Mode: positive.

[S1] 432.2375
69.034 10 [C4H5O+] | 91.054 5 [C7H7+] | 93.070 10 [C7H9+] | 105.070 100 [C8H9+] | 119.085 10 [C9H11+] | 121.065 36 [C8H9O+]
213.170 6
Result: Best ion formula, uncertain: C24H34NO6+. Eluted at 379 s.

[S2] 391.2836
81.070 32 [C6H9+] | 93.070 28 [C7H9+] | 95.086 32 [C7H11+] | 105.070 30 [C8H9+] | 107.086 31 [C8H11+] | 109.101 28 [C8H13+]
119.085 31 [C9H11+] | 133.101 21 [C10H13+] | 135.117 29 [C10H15+] | 145.101 25 [C11H13+] | 147.116 37 [C11H15+] | 159.116 25 [C12H15+]
161.133 29 [C12H17+] | 255.211 69 [C19H27+] | 257.226 63 [C19H29+] | 331.263 52 [C22H35O2+] | 355.263 100 [C24H35O2+] | 373.273 31 [C24H37O3+]
Result: Composition C24H39O4+; not identified further. Likely class: Steroids and steroid derivatives. Eluted at 379 s.

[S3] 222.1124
58.065 53 [C3H8N+] | 59.073 8 | 91.066 18 | 94.054 4 | 107.049 11 [C7H7O+] | 118.041 20 [C8H6O+•]
119.049 47 [C8H7O+] | 131.939 3 | 135.044 36 [C8H7O2+] | 163.039 20 [C9H7O3+] | 178.122 41 [C11H16NO+] | 222.112 100 [C12H16NO3+ precursor]
Result: Composition C12H16NO3+; not identified further. Eluted at 380 s.

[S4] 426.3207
81.070 21 [C6H9+] | 93.070 15 [C7H9+] | 95.085 22 [C7H11+] | 105.070 20 [C8H9+] | 107.085 20 [C8H11+] | 109.101 17 [C8H13+]
119.085 17 [C9H11+] | 121.101 14 [C9H13+] | 133.101 15 [C10H13+] | 147.117 19 [C11H15+] | 161.132 19 [C12H17+] | 255.210 46
257.226 55 | 295.242 15 [C22H31+] | 331.263 30 [C22H35O2+] | 355.262 100 [C24H35O2+] | 373.273 75 [C24H37O3+] | 391.283 35 [C24H39O4+]
Result: Likely formula C24H40O5 ([M+NH4]+, ion C24H44NO5+). Eluted at 380 s.

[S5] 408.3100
81.070 10 [C6H9+] | 93.070 7 [C7H9+] | 95.085 11 [C7H11+] | 105.070 12 [C8H9+] | 107.086 13 [C8H11+] | 119.085 9 [C9H11+]
121.101 5 [C9H13+] | 131.086 7 [C10H11+] | 133.101 9 [C10H13+] | 145.101 11 [C11H13+] | 159.117 12 [C12H15+] | 161.132 6 [C12H17+]
185.132 5 [C14H17+] | 199.149 6 [C15H19+] | 213.163 10 [C16H21+] | 337.252 5 [C24H33O+] | 355.263 100 [C24H35O2+] | 373.273 55 [C24H37O3+]
Result: Composition C24H42NO4+; not identified further. Likely class: Steroids and steroid derivatives. Eluted at 382 s.
Ranked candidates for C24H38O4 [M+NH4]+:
  Apocholic acid, CC(CCC(=O)O)C1CCC2=C3CCC4CC(O)CCC4(C)C3CC(O)C21C, p=37%
  7alpha-hydroxy-3-oxo-5beta-cholan-24-oate, CC(CCC(=O)O)C1CCC2C3C(O)CC4CC(=O)CCC4(C)C3CCC12C, p=7%
  something else, p=56%

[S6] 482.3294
75.026 100 [C3H7S+] | 81.070 7 [C6H9+] | 92.053 18 [C3H10NS+] | 93.070 6 [C7H9+] | 105.070 6 [C8H9+] | 107.085 7 [C8H11+]
119.085 7 [C9H11+] | 157.101 6 [C12H13+] | 159.117 7 [C12H15+] | 174.095 7 [C8H16NOS+] | 199.148 6 [C15H19+] | 209.132 13 [C16H17+]
213.163 8 [C16H21+] | 227.143 6 [C16H19O+] | 319.241 10 [C24H31+] | 337.252 19 [C24H33O+] | 428.297 77 [C27H42NOS+] | 446.308 17 [C27H44NO2S+]
Result: Composition C27H48NO4S+; not identified further. Likely class: Steroids and steroid derivatives. Eluted at 382 s.

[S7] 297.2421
55.054 24 [C4H7+] | 67.054 67 [C5H7+] | 69.070 37 [C5H9+] | 71.049 15 [C4H7O+] | 79.054 27 [C6H7+] | 81.070 97 [C6H9+]
83.086 15 [C6H11+] | 93.070 31 [C7H9+] | 95.085 85 [C7H11+] | 105.070 12 [C8H9+] | 107.086 17 [C8H11+] | 109.101 41 [C8H13+]
121.101 22 [C9H13+] | 123.117 17 [C9H15+] | 135.116 11 [C10H15+] | 261.221 24 [C18H29O+] | 279.231 100 [C18H31O2+] | 297.243 27 [C18H33O3+ precursor]
Result: Composition C18H33O3+; not identified further. Eluted at 385 s.

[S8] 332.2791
55.054 19 [C4H7+] | 67.054 41 [C5H7+] | 69.070 30 [C5H9+] | 79.054 16 [C6H7+] | 81.070 69 [C6H9+] | 93.070 27 [C7H9+]
95.085 56 [C7H11+] | 97.101 13 [C7H13+] | 107.085 17 [C8H11+] | 109.101 32 [C8H13+] | 121.101 35 [C9H13+] | 123.117 17 [C9H15+]
139.112 19 [C9H15O+] | 203.128 21 [C10H19O4+] | 259.191 17 | 261.221 21 [C18H29O+] | 279.232 100 [C18H31O2+] | 297.242 57 [C18H33O3+]
Result: Likely formula C18H34O4 ([M+NH4]+, ion C18H38NO4+). Eluted at 385 s.

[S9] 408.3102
81.070 11 [C6H9+] | 93.070 7 [C7H9+] | 95.085 10 [C7H11+] | 105.070 12 [C8H9+] | 107.085 11 [C8H11+] | 109.101 6 [C8H13+]
119.085 11 [C9H11+] | 121.101 7 [C9H13+] | 131.086 6 [C10H11+] | 133.101 9 [C10H13+] | 145.101 9 [C11H13+] | 147.117 6 [C11H15+]
157.102 6 [C12H13+] | 159.117 10 [C12H15+] | 185.133 5 [C14H17+] | 213.163 9 [C16H21+] | 355.263 100 [C24H35O2+] | 373.273 60 [C24H37O3+]
Result: Composition C24H42NO4+; not identified further. Eluted at 386 s.
Ranked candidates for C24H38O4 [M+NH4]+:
  Apocholic acid, CC(CCC(=O)O)C1CCC2=C3CCC4CC(O)CCC4(C)C3CC(O)C21C, p=37%
  7alpha-hydroxy-3-oxo-5beta-cholan-24-oate, CC(CCC(=O)O)C1CCC2C3C(O)CC4CC(=O)CCC4(C)C3CCC12C, p=7%
  something else, p=56%

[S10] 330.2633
55.054 22 [C4H7+] | 67.054 32 [C5H7+] | 69.070 19 [C5H9+] | 71.085 47 [C5H11+] | 79.054 26 [C6H7+] | 81.070 47 [C6H9+]
83.085 21 [C6H11+] | 93.070 39 [C7H9+] | 95.085 44 [C7H11+] | 98.984 96 | 99.080 46 [C6H11O+] | 107.085 18 [C8H11+]
121.101 20 [C9H13+] | 151.112 28 [C10H15O+] | 161.132 20 [C12H17+] | 179.143 19 [C12H19O+] | 277.216 100 [C18H29O2+] | 295.226 24 [C18H31O3+]
Result: Likely formula C18H32O4 ([M+NH4]+, ion C18H36NO4+). Eluted at 387 s.

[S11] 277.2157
55.054 25 [C4H7+] | 57.070 17 [C4H9+] | 67.054 24 [C5H7+] | 79.054 42 [C6H7+] | 81.070 27 [C6H9+] | 91.054 18 [C7H7+]
93.070 51 [C7H9+] | 95.085 21 [C7H11+] | 105.070 16 [C8H9+] | 107.085 27 [C8H11+] | 109.101 15 [C8H13+] | 119.085 14 [C9H11+]
121.101 39 [C9H13+] | 133.101 18 [C10H13+] | 135.117 28 [C10H15+] | 149.133 19 [C11H17+] | 171.138 49 [C10H19O2+] | 277.215 100 [C18H29O2+ precursor]
Result: Composition C18H29O2+; not identified further. Eluted at 388 s.

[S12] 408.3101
81.070 11 [C6H9+] | 93.070 8 [C7H9+] | 95.086 9 [C7H11+] | 105.070 12 [C8H9+] | 107.086 12 [C8H11+] | 119.085 10 [C9H11+]
131.085 6 [C10H11+] | 133.101 8 [C10H13+] | 143.086 6 [C11H11+] | 145.101 9 [C11H13+] | 147.117 7 [C11H15+] | 157.101 7 [C12H13+]
159.117 9 [C12H15+] | 171.117 6 [C13H15+] | 173.133 5 [C13H17+] | 213.163 11 [C16H21+] | 355.262 100 [C24H35O2+] | 373.273 60 [C24H37O3+]
Result: Composition C24H42NO4+; not identified further. Likely class: Steroids and steroid derivatives. Eluted at 389 s.
Ranked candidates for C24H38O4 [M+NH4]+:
  Apocholic acid, CC(CCC(=O)O)C1CCC2=C3CCC4CC(O)CCC4(C)C3CC(O)C21C, p=37%
  7alpha-hydroxy-3-oxo-5beta-cholan-24-oate, CC(CCC(=O)O)C1CCC2C3C(O)CC4CC(=O)CCC4(C)C3CCC12C, p=7%
  something else, p=56%

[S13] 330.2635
55.054 46 [C4H7+] | 67.054 18 [C5H7+] | 69.070 8 [C5H9+] | 71.086 13 [C5H11+] | 79.054 12 [C6H7+] | 81.070 18 [C6H9+]
83.085 30 [C6H11+] | 93.070 12 [C7H9+] | 95.086 7 [C7H11+] | 97.101 66 [C7H13+] | 99.080 14 [C6H11O+] | 107.085 18 [C8H11+]
125.096 64 [C8H13O+] | 151.112 10 [C10H15O+] | 171.102 7 [C9H15O3+] | 189.112 100 [C9H17O4+] | 277.216 59 [C18H29O2+] | 295.226 19 [C18H31O3+]
Result: Composition C18H36NO4+; not identified further. Eluted at 391 s.

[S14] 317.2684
55.054 59 [C4H7+] | 57.070 28 [C4H9+] | 67.054 38 [C5H7+] | 69.070 100 [C5H9+] | 71.085 18 [C5H11+] | 79.054 17
81.070 58 [C6H9+] | 83.085 69 [C6H11+] | 93.070 28 | 95.085 47 [C7H11+] | 97.101 64 [C7H13+] | 109.101 21 [C8H13+]
111.117 30 | 119.085 18 | 133.101 17 | 147.117 19 | 245.226 36 | 263.236 45 [C18H31O+]
Result: Tentative: 9,10-Dihydroxystearic acid (C18H36O4, [M+H]+), CCCCCCCCC(O)C(O)CCCCCCCC(=O)O, or a close isomer. Lipid shorthand: FA 18:0;O2. The spectrum does not place double bonds or branches. Eluted at 392 s.

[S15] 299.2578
55.054 47 [C4H7+] | 57.070 33 [C4H9+] | 67.054 26 [C5H7+] | 69.070 100 [C5H9+] | 71.085 15 [C5H11+] | 79.054 16 [C6H7+]
81.070 48 [C6H9+] | 83.085 61 [C6H11+] | 93.070 26 [C7H9+] | 95.085 44 [C7H11+] | 97.101 48 [C7H13+] | 107.085 17 [C8H11+]
109.101 30 [C8H13+] | 111.117 21 [C8H15+] | 119.086 16 [C9H11+] | 133.101 19 [C10H13+] | 245.227 33 | 263.237 34 [C18H31O+]
Result: Composition C18H35O3+; not identified further. Eluted at 392 s.

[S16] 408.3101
67.054 7 [C5H7+] | 81.070 12 [C6H9+] | 93.070 8 [C7H9+] | 95.085 8 [C7H11+] | 105.070 12 [C8H9+] | 107.085 11 [C8H11+]
119.085 14 [C9H11+] | 131.085 8 [C10H11+] | 133.101 10 [C10H13+] | 145.101 12 [C11H13+] | 147.117 9 [C11H15+] | 157.101 7 [C12H13+]
159.117 15 [C12H15+] | 185.133 7 [C14H17+] | 213.164 12 [C16H21+] | 309.256 6 | 355.262 100 [C24H35O2+] | 373.273 57 [C24H37O3+]
Result: Composition C24H42NO4+; not identified further. Eluted at 393 s.
Ranked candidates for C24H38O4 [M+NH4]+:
  Apocholic acid, CC(CCC(=O)O)C1CCC2=C3CCC4CC(O)CCC4(C)C3CC(O)C21C, p=37%
  7alpha-hydroxy-3-oxo-5beta-cholan-24-oate, CC(CCC(=O)O)C1CCC2C3C(O)CC4CC(=O)CCC4(C)C3CCC12C, p=7%
  something else, p=56%

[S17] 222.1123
58.065 61 [C3H8N+] | 59.073 5 | 60.081 3 [C3H10N+] | 107.049 10 [C7H7O+] | 118.041 16 [C8H6O+•] | 118.968 3
119.049 48 [C8H7O+] | 135.044 31 [C8H7O2+] | 163.039 18 [C9H7O3+] | 178.122 34 [C11H16NO+] | 185.056 3 | 222.112 100 [C12H16NO3+ precursor]
Result: Composition C12H16NO3+; not identified further. Eluted at 393 s.

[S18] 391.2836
81.070 24 [C6H9+] | 93.070 19 [C7H9+] | 95.085 20 [C7H11+] | 105.070 22 [C8H9+] | 107.085 22 [C8H11+] | 119.085 21 [C9H11+]
133.101 18 [C10H13+] | 145.101 86 [C11H13+] | 147.117 16 [C11H15+] | 149.133 27 [C11H17+] | 159.117 22 [C12H15+] | 199.148 22 [C15H19+]
201.164 15 [C15H21+] | 215.179 14 [C16H23+] | 309.257 100 [C23H33+] | 337.252 21 [C24H33O+] | 355.263 88 [C24H35O2+] | 373.273 51 [C24H37O3+]
Result: Putatively 12-Ketolithocholic acid (C24H38O4, [M+H]+): CC(CCC(=O)O)C1CCC2C3CCC4CC(O)CCC4(C)C3CC(=O)C12C. Eluted at 393 s.

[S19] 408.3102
81.070 15 [C6H9+] | 93.070 13 [C7H9+] | 95.085 14 [C7H11+] | 105.070 16 [C8H9+] | 107.085 16 [C8H11+] | 119.086 15 [C9H11+]
133.101 14 [C10H13+] | 145.101 46 [C11H13+] | 147.117 12 [C11H15+] | 149.133 11 [C11H17+] | 159.116 14 [C12H15+] | 213.164 17 [C16H21+]
309.257 46 [C23H33+] | 337.252 12 [C24H33O+] | 355.262 97 [C24H35O2+] | 372.260 13 | 373.273 100 [C24H37O3+] | 391.283 21 [C24H39O4+]
Result: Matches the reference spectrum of 12-Ketolithocholic acid. Formula C24H38O4, ion [M+NH4]+, structure CC(CCC(=O)O)C1CCC2C3CCC4CC(O)CCC4(C)C3CC(=O)C12C. Eluted at 396 s.

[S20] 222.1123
58.065 55 [C3H8N+] | 59.073 8 | 60.081 4 [C3H10N+] | 91.068 5 | 104.991 4 | 107.049 10 [C7H7O+]
118.041 20 [C8H6O+•] | 119.049 50 [C8H7O+] | 135.044 38 [C8H7O2+] | 163.039 22 [C9H7O3+] | 178.122 41 [C11H16NO+] | 222.112 100 [C12H16NO3+ precursor]
Result: Composition C12H16NO3+; not identified further. Eluted at 397 s.

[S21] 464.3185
75.026 100 [C3H7S+] | 81.070 3 [C6H9+] | 92.053 24 [C3H10NS+] | 93.070 3 [C7H9+] | 95.086 2 [C7H11+] | 109.101 2 [C8H13+]
119.086 3 [C9H11+] | 131.085 3 [C10H11+] | 143.085 3 [C11H11+] | 159.116 3 [C12H15+] | 169.101 3 [C13H13+] | 181.101 3
319.242 3 [C24H31+] | 337.252 4 [C24H33O+] | 416.315 8 | 428.294 2 | 446.309 13 [C27H44NO2S+] | 464.319 27 [C27H46NO3S+ precursor]
Result: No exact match. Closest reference: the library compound, CSCCNC1CCC2(C)C(C1)CC(O)C1C2CC(O)C2(C)C(C(C)CCC(=O)O)CCC12 ([M+H]+ 482.3299), shifted by -18.0106 (-H2O). That gives C27H46NO3S+. The formula is firmer than the structure. Eluted at 399 s.

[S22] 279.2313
57.070 13 [C4H9+] | 67.054 81 [C5H7+] | 69.070 16 [C5H9+] | 71.086 20 [C5H11+] | 79.054 13 [C6H7+] | 81.070 100 [C6H9+]
85.101 21 [C6H13+] | 93.070 17 [C7H9+] | 95.085 75 [C7H11+] | 99.080 19 [C6H11O+] | 107.085 12 [C8H11+] | 109.101 23 [C8H13+]
113.096 22 [C7H13O+] | 123.117 13 [C9H15+] | 133.101 16 [C10H13+] | 147.117 14 [C11H15+] | 149.023 25 | 279.231 78 [C18H31O2+ precursor]
Result: Composition C18H31O2+; not identified further. Eluted at 403 s.

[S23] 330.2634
55.054 46 [C4H7+] | 67.054 100 [C5H7+] | 69.070 42 [C5H9+] | 79.054 43 [C6H7+] | 81.070 92 [C6H9+] | 83.049 22 [C5H7O+]
83.085 25 [C6H11+] | 93.070 56 [C7H9+] | 95.085 51 [C7H11+] | 105.070 20 [C8H9+] | 107.085 22 [C8H11+] | 109.101 54 [C8H13+]
119.086 25 [C9H11+] | 121.101 21 [C9H13+] | 139.112 23 [C9H15O+] | 173.117 55 [C9H17O3+] | 277.216 59 [C18H29O2+] | 295.226 43 [C18H31O3+]
Result: Composition C18H36NO4+; not identified further. Eluted at 404 s.

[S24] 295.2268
55.054 63 [C4H7+] | 57.070 24 [C4H9+] | 67.054 100 [C5H7+] | 69.070 44 [C5H9+] | 79.054 56 [C6H7+] | 81.070 96 [C6H9+]
83.049 25 [C5H7O+] | 83.085 23 [C6H11+] | 91.054 31 [C7H7+] | 93.070 68 [C7H9+] | 95.085 47 [C7H11+] | 105.070 32 [C8H9+]
107.085 26 [C8H11+] | 109.101 31 [C8H13+] | 119.085 28 [C9H11+] | 139.112 26 [C9H15O+] | 277.216 64 [C18H29O2+] | 295.227 55 [C18H31O3+ precursor]
Result: Composition C18H31O3+; not identified further. Eluted at 404 s.

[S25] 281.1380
55.055 6 [C4H7+] | 57.034 19 [C3H5O+] | 61.029 12 [C2H5O2+] | 69.033 55 [C4H5O+] | 81.070 7 [C6H9+] | 83.049 14 [C5H7O+]
85.028 17 [C4H5O2+] | 91.039 7 [C3H7O3+] | 91.054 11 [C7H7+] | 99.044 7 [C5H7O2+] | 105.070 8 [C8H9+] | 107.085 92 [C8H11+]
111.044 13 [C6H7O2+] | 119.085 11 [C9H11+] | 129.055 15 [C6H9O3+] | 135.080 100 [C9H11O+] | 147.065 11 [C6H11O4+] | 263.164 8
Result: Composition C15H21O5+; not identified further. Eluted at 408 s.
Ranked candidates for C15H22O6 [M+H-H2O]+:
  Cc1ccc(C2OC(CO)C(O)C(C(O)CO)O2)cc1C, p=27%
  Cc1ccc(C2OCC(O)C(C(O)C(O)CO)O2)cc1C, p=9%
  Cc1ccc(C2OCC(O)C(C(O)C(O)CO)O2)c(C)c1, p=7%
  something else, p=57%

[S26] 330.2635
55.054 58 [C4H7+] | 67.054 100 [C5H7+] | 69.070 37 [C5H9+] | 79.054 51 [C6H7+] | 81.070 90 [C6H9+] | 83.085 40 [C6H11+]
93.070 63 [C7H9+] | 95.085 63 [C7H11+] | 99.080 29 [C6H11O+] | 105.070 31 [C8H9+] | 107.085 31 [C8H11+] | 109.101 41 [C8H13+]
119.086 27 [C9H11+] | 139.112 27 [C9H15O+] | 173.117 39 [C9H17O3+] | 175.097 33 [C8H15O4+] | 277.216 88 [C18H29O2+] | 295.227 38 [C18H31O3+]
Result: Likely formula C18H32O4 ([M+NH4]+, ion C18H36NO4+). Eluted at 408 s.

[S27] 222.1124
58.065 52 [C3H8N+] | 59.073 7 | 107.049 9 [C7H7O+] | 118.042 20 [C8H6O+•] | 119.049 47 [C8H7O+] | 135.044 36 [C8H7O2+]
163.039 25 [C9H7O3+] | 178.123 32 [C11H16NO+] | 222.112 100 [C12H16NO3+ precursor]
Result: Composition C12H16NO3+; not identified further. Eluted at 410 s.

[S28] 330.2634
55.054 28 [C4H7+] | 67.054 96 [C5H7+] | 69.070 31 [C5H9+] | 79.054 33 [C6H7+] | 81.070 100 [C6H9+] | 83.086 22 [C6H11+]
91.054 20 [C7H7+] | 93.070 48 [C7H9+] | 95.086 45 [C7H11+] | 107.085 27 [C8H11+] | 109.101 85 [C8H13+] | 119.086 20 [C9H11+]
121.101 25 [C9H13+] | 139.112 18 [C9H15O+] | 155.107 19 [C9H15O2+] | 173.117 100 [C9H17O3+] | 277.216 39 [C18H29O2+] | 295.227 36 [C18H31O3+]
Result: Composition C18H36NO4+; not identified further. Eluted at 412 s.

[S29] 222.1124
58.065 51 [C3H8N+] | 59.073 5 | 71.016 3 | 74.933 3 | 91.062 6 | 91.067 13
107.049 5 [C7H7O+] | 118.041 21 [C8H6O+•] | 119.049 48 [C8H7O+] | 135.044 34 [C8H7O2+] | 153.981 5 | 163.039 22 [C9H7O3+]
178.123 37 [C11H16NO+] | 222.112 100 [C12H16NO3+ precursor]
Result: Composition C12H16NO3+; not identified further. Eluted at 415 s.

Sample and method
Source: Mus musculus
MS platform: Q Exactive
Extract: 70% methanol
Material: cecum
Genotype: Baat knockout
Study: BAAT knockout mouse metabolome
